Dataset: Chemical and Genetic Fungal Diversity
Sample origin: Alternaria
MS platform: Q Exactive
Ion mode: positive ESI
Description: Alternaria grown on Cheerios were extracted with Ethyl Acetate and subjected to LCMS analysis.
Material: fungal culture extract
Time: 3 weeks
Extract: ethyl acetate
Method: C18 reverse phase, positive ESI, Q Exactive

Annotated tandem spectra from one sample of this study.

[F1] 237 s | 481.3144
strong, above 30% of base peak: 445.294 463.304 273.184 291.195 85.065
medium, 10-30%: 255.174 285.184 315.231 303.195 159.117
Ion formula C27H45O7+; adduct and structure open. Confidence 1.00.
Fragment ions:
- m/z 85.065 C5H9O+
- m/z 159.117 C12H15+
- m/z 255.174 C18H23O+
- m/z 273.184 C18H25O2+
- m/z 291.195 C18H27O3+
- m/z 303.195 C19H27O3+
- m/z 315.231 C21H31O2+
- m/z 445.294 C27H41O5+ (2 H2O lost)
- m/z 463.304 C27H43O6+ (H2O lost)

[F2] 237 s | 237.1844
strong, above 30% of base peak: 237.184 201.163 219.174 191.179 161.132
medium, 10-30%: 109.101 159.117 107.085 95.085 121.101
C15H25O2+; most likely C15H24O2 as [M+H]+. No structure assigned. Confidence 0.87.
Fragment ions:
- m/z 95.085 C7H11+
- m/z 107.085 C8H11+
- m/z 109.101 C8H13+
- m/z 121.101 C9H13+
- m/z 159.117 C12H15+ (C3H10O2 lost)
- m/z 161.132 C12H17+ (C3H8O2 lost)
- m/z 191.179 C14H23+ (CH2O2 lost)
- m/z 201.163 C15H21+ (2 H2O lost)
- m/z 219.174 C15H23O+ (H2O lost)
- m/z 237.184 C15H25O2+ precursor

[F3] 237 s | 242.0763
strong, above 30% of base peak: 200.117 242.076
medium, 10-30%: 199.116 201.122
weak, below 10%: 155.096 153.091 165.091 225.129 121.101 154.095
No annotation.

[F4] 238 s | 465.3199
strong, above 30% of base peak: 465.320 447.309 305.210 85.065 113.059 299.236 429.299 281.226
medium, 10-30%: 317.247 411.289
Ion formula C27H45O6+; adduct and structure open. Likely class: Steroids and steroid derivatives. Confidence 1.00.
Fragment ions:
- m/z 85.065 C5H9O+
- m/z 113.059 C6H9O2+
- m/z 299.236 C21H31O+
- m/z 305.210 C19H29O3+
- m/z 317.247 C21H33O2+
- m/z 411.289 C27H39O3+ (3 H2O lost)
- m/z 429.299 C27H41O4+ (2 H2O lost)
- m/z 447.309 C27H43O5+ (H2O lost)
- m/z 465.320 C27H45O6+ precursor

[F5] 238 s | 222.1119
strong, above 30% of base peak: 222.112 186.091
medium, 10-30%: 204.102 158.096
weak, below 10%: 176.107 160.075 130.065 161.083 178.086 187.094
C12H16NO3+; most likely C12H15NO3 as [M+H]+. No structure assigned. Confidence 0.76.
Fragment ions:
- m/z 130.065 C9H8N+ (C3H8O3 lost)
- m/z 158.096 C11H12N+ (CH2O2 + H2O lost)
- m/z 160.075 C10H10NO+ (C2H6O2 lost)
- m/z 176.107 C11H14NO+ (CH2O2 lost)
- m/z 178.086 C10H12NO2+ (C2H4O lost)
- m/z 186.091 C12H12NO+ (2 H2O lost)
- m/z 204.102 C12H14NO2+ (H2O lost)
- m/z 222.112 C12H16NO3+ precursor

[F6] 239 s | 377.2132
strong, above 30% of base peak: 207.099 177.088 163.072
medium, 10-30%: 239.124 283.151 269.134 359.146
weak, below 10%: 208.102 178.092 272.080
C14H28N6O6, [M+H]+, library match (level 2). SMILES N(COC)(COC)c1nc(N(CO)COC)nc(N(COC)COC)n1.
Fragment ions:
- m/z 163.072 C6H7N6+
- m/z 177.088 C7H9N6+
- m/z 207.099 C8H11N6O+
- m/z 283.151 C11H19N6O3+ (C3H10O3 lost)

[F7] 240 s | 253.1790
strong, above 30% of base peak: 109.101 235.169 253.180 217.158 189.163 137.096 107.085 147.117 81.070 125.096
Ion formula C15H25O3+; adduct and structure open. Confidence 1.00.
Fragment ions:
- m/z 81.070 C6H9+
- m/z 107.085 C8H11+
- m/z 109.101 C8H13+
- m/z 125.096 C8H13O+
- m/z 137.096 C9H13O+
- m/z 147.117 C11H15+
- m/z 189.163 C14H21+ (CH2O2 + H2O lost)
- m/z 217.158 C15H21O+ (2 H2O lost)
- m/z 235.169 C15H23O2+ (H2O lost)
- m/z 253.180 C15H25O3+ precursor

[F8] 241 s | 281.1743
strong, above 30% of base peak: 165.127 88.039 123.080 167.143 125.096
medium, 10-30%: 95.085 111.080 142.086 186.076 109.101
Ion formula C16H25O4+; adduct and structure open. Confidence 1.00.
Fragment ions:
- m/z 95.085 C7H11+
- m/z 109.101 C8H13+
- m/z 111.080 C7H11O+
- m/z 123.080 C8H11O+
- m/z 125.096 C8H13O+
- m/z 165.127 C11H17O+
- m/z 167.143 C11H19O+
